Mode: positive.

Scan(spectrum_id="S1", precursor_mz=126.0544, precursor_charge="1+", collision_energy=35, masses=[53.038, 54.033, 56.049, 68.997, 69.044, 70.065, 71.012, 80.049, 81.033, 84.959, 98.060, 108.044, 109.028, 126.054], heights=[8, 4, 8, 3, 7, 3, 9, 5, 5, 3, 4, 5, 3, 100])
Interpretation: Assigned ions: 81.033 C5H5O+, 71.012 C3H3O2+, 56.049 C3H6N+, 53.038 C4H5+. Ion formula C6H8NO2+; adduct and structure open. Possibly formed in the source. Elutes at 383 s.

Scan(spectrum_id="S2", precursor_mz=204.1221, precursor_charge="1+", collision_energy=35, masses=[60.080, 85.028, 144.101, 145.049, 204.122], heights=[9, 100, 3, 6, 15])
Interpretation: [M+H]+ of Acetylcarnitine (C9H17NO4); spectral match. CC(=O)OC(CC(=O)[O-])C[N+](C)(C)C. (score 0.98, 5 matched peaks). Elutes at 385 s.

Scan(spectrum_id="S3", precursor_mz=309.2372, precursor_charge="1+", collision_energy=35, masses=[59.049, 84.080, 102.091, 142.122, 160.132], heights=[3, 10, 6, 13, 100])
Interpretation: C14H33N2O5+; most likely C14H32N2O5 as [M+H]+. No structure assigned. Elutes at 386 s.
Ranked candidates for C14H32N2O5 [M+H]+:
  0.12 CC(O)CN(CC[N+]([O-])(CC(C)O)CC(C)O)CC(C)O (in silico)
  0.06 CC(O)CN(CCN(CC(C)O)CC(O)CO)CC(C)O (in silico)
  0.82 none of these

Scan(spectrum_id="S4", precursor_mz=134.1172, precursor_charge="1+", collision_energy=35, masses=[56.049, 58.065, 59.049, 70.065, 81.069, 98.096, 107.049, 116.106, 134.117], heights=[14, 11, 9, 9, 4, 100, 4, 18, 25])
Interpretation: Losses: H2O (water) to 116.106, H4O2 (two waters) to 98.096. C6H15NO2, seen as [M+H]+. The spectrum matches Diisopropanolamine, CC(O)CNCC(C)O (MSI level 2). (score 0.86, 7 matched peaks). Elutes at 383 s.

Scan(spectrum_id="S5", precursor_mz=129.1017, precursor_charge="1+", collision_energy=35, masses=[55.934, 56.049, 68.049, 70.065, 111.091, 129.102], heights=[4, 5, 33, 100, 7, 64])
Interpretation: C6H13N2O+; most likely C6H12N2O as [M+H]+. No structure assigned. Elutes at 384 s.

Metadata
Sample origin: Homo sapiens
Instrument: Obitrap ID-X Tribrid
Sample: time: 2-10 days (fresh, pre-placement); decomposition stage: Fresh; clinical group: deceased body donor; method: HILIC, positive ESI, metabolomics; material: tibial bone
Title: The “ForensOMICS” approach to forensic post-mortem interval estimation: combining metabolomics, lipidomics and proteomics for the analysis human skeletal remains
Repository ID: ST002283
